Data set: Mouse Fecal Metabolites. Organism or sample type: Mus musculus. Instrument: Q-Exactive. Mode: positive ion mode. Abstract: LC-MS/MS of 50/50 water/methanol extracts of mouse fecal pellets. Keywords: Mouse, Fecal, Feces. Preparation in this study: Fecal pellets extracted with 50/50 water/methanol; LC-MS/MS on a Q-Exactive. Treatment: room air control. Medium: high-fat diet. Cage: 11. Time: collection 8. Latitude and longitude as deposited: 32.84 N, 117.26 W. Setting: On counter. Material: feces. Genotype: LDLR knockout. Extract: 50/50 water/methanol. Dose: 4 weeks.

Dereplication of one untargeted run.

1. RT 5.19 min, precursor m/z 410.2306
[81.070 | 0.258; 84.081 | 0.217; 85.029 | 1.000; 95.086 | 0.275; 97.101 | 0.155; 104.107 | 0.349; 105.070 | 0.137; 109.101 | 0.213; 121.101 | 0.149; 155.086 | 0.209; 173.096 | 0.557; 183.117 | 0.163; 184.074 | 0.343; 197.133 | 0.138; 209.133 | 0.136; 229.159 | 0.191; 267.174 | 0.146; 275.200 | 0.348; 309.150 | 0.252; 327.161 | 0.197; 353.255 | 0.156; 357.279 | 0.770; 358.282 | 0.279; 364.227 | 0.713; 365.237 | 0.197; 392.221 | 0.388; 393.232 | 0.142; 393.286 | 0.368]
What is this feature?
Assigned ions: 364.227 C17H35NO5P+, 85.029 C4H5O2+. Lipid: LPC 10:1 (C18H36NO7P, [M+H]+). Double-bond position and branching are not determined.

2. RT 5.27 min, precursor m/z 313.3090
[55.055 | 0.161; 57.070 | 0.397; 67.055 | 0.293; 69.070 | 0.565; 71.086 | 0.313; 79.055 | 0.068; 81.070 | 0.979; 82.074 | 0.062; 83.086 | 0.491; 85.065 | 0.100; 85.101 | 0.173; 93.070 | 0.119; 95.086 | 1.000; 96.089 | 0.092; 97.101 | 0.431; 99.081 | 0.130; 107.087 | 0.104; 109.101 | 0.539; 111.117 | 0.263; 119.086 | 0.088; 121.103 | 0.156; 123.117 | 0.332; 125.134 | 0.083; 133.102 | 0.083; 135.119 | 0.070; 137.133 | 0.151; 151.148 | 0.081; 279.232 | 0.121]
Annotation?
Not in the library, but it fragments like FA 22:1 offset by -26.0157 = -C2H2. (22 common, 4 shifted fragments) That gives C20H40O2 ([M+H]+). Probably C2H2 fewer; the site is not known. Treat the relationship as a lead only.

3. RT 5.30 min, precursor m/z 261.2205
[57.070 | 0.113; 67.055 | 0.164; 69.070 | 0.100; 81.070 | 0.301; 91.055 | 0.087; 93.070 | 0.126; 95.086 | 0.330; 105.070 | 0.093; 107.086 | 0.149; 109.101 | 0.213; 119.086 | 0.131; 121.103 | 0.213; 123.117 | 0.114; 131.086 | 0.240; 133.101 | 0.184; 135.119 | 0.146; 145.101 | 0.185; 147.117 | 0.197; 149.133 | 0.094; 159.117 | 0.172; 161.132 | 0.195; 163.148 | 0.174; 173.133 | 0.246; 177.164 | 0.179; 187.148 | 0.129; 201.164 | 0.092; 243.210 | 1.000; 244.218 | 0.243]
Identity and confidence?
C18H30O2, seen as [M+H-H2O]+: FA 18:3. Double-bond position and branching are not determined. Compound class: fatty acid.

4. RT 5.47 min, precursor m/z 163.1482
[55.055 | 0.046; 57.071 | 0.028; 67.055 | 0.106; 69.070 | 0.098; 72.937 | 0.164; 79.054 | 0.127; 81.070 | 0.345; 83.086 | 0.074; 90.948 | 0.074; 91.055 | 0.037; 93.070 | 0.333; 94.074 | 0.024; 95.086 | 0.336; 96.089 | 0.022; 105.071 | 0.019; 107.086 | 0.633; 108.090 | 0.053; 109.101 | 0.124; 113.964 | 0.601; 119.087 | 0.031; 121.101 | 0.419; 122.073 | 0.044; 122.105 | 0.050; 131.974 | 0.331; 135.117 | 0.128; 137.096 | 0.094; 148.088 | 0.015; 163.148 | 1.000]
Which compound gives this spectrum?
Peaks explained: 121.101 C9H13+, 107.086 C8H11+. Composition C12H19+; not identified further.

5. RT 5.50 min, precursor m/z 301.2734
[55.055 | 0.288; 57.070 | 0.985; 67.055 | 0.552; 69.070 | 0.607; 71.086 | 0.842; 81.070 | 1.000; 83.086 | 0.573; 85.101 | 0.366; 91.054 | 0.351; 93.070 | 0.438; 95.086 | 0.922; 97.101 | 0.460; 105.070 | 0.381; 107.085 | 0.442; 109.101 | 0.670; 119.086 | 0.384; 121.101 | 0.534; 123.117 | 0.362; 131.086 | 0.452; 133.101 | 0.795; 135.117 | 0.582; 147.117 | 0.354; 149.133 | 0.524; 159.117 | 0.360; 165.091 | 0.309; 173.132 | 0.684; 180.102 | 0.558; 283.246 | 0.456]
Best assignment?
Assigned ions: 95.086 C7H11+, 81.070 C6H9+, 71.086 C5H11+, 57.070 C4H9+. Likely formula C18H36O3 ([M+H]+, ion C18H37O3+). Class: Fatty Acyls.
Possible structures for C18H36O3 [M+H]+ (probability): 7-hydroxyoctadecanoic acid, CCCCCCCCCCCC(O)CCCCCC(=O)O (12%) | 10(S)-Hydroxyoctadecanoic acid, CCCCCCCCC(O)CCCCCCCCC(=O)O (11%) | 9-hydroxy-octadecanoate, CCCCCCCCCC(O)CCCCCCCC(=O)O (8%) | 11-Hydroxystearic acid, CCCCCCCC(O)CCCCCCCCCC(=O)O (5%) | something else (64%)

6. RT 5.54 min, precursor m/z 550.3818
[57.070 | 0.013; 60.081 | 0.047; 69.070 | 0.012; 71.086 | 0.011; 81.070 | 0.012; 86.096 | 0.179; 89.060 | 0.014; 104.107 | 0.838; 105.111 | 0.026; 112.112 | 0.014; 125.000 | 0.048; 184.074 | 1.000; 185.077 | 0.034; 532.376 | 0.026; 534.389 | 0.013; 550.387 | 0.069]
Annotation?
Assigned ions: 184.074 C5H15NO4P+, 104.107 C5H14NO+. Composition C28H57NO7P+; not identified further. Class: Glycerophospholipids.
